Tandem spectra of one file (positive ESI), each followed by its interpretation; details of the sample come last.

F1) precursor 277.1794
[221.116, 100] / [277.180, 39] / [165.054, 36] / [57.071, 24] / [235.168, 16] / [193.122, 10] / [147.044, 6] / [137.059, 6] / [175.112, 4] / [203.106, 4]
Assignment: Composition C17H25O3+; not identified further. Estimated probability 0.98. Retention 72.2 min.
Peaks:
  277.180 C17H25O3+ precursor
  235.168 C15H23O2+ loss of C2H2O
  221.116 C13H17O3+ loss of C4H8
  203.106 C13H15O2+ loss of C4H10O
  193.122 C12H17O2+ loss of C5H8O
  175.112 C12H15O+ loss of C5H10O2
  165.054 C9H9O3+ loss of C8H16
  147.044 C9H7O2+ loss of C8H18O
  137.059 C8H9O2+ loss of C9H16O
  57.071 C4H9+

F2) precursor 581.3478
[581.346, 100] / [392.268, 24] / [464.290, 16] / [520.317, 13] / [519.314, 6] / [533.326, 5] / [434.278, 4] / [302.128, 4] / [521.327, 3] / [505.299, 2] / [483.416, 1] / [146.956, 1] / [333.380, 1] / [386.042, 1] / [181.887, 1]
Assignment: No annotation. Retention 72.2 min.

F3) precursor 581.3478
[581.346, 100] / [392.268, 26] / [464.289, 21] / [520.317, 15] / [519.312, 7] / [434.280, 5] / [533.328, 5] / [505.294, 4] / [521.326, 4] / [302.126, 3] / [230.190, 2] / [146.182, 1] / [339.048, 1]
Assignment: Unassigned. Retention 72.3 min.

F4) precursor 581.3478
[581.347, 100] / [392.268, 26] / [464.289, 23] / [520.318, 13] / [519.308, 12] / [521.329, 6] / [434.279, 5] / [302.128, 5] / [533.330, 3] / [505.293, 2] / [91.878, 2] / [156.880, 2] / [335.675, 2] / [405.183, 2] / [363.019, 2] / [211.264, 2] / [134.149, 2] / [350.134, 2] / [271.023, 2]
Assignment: Unknown. Retention 71.8 min.

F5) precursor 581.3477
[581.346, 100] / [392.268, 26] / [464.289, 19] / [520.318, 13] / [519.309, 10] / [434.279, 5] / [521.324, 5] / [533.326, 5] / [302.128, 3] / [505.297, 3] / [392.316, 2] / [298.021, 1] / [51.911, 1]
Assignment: Unknown. Retention 72.4 min.

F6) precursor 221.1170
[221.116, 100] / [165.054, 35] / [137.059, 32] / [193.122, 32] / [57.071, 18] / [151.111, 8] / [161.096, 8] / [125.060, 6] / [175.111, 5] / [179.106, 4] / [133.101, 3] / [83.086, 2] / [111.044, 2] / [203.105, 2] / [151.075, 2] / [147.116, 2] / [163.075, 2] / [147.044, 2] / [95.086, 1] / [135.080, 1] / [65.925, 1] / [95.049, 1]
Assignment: Composition C13H17O3+; not identified further. Estimated probability 1.00. Co-elutes with F1, which gives this ion as a fragment: possibly formed in the source. Retention 72.2 min.
Peaks:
  221.116 C13H17O3+ precursor
  203.105 C13H15O2+ loss of H2O
  193.122 C12H17O2+ loss of CO
  179.106 C11H15O2+ loss of C2H2O
  175.111 C12H15O+ loss of CH2O2
  165.054 C9H9O3+ loss of C4H8
  163.075 C10H11O2+ loss of C3H6O
  161.096 C11H13O+ loss of C2H4O2
  151.111 C10H15O+ loss of C3H2O2
  151.075 C9H11O2+ loss of C4H6O
  147.116 C11H15+ loss of C2H2O3
  147.044 C9H7O2+ loss of C4H10O
  137.059 C8H9O2+ loss of C5H8O
  133.101 C10H13+ loss of C3H4O3
  125.060 C7H9O2+ loss of C6H8O
  111.044 C6H7O2+ loss of C7H10O
  83.086 C6H11+ loss of C7H6O3
  57.071 C4H9+ loss of C9H8O3

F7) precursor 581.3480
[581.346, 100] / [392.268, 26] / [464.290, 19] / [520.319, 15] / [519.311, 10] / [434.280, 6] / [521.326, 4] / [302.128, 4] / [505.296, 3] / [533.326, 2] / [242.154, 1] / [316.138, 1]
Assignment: No annotation. Retention 72.4 min.

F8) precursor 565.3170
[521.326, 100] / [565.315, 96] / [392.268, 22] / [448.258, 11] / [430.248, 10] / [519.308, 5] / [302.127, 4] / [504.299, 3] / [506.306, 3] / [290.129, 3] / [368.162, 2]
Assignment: No annotation. Retention 72.8 min.

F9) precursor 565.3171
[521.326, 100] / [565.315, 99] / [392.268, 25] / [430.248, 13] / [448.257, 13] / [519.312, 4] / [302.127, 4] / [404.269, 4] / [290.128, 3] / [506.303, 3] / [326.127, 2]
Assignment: No annotation. Retention 72.8 min.

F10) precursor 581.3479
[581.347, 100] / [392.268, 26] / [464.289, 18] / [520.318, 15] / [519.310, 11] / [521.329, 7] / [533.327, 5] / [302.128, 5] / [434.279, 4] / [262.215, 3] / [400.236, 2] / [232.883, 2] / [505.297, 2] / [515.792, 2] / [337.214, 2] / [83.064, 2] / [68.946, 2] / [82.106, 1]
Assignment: Unassigned. Retention 72.4 min.

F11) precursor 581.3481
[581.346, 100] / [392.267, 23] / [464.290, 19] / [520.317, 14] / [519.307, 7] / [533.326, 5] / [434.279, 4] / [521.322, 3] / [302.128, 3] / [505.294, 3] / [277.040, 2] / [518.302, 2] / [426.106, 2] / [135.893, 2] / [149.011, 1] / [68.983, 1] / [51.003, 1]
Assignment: Unknown. Retention 72.1 min.

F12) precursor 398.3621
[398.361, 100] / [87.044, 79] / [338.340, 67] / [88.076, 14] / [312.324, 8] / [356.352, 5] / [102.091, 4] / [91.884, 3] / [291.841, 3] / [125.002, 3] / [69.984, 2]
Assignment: Best ion formula, uncertain: C24H48NO3+. Estimated probability 0.67. Retention 72.7 min.
Peaks:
  398.361 C24H48NO3+ precursor
  356.352 C22H46NO2+ loss of C2H2O
  338.340 C22H44NO+ loss of C2H4O2
  312.324 C20H42NO+ loss of C4H6O2
  102.091 C5H12NO+
  88.076 C4H10NO+
  87.044 C4H7O2+

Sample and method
Sample origin: Streptomyces coelicolor
Acquired on: Diones UltiMate 3000
Preparation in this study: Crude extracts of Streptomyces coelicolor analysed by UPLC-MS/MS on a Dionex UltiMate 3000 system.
Title: Streptomyces data August 2019
Keywords: Streptomyces
Accession: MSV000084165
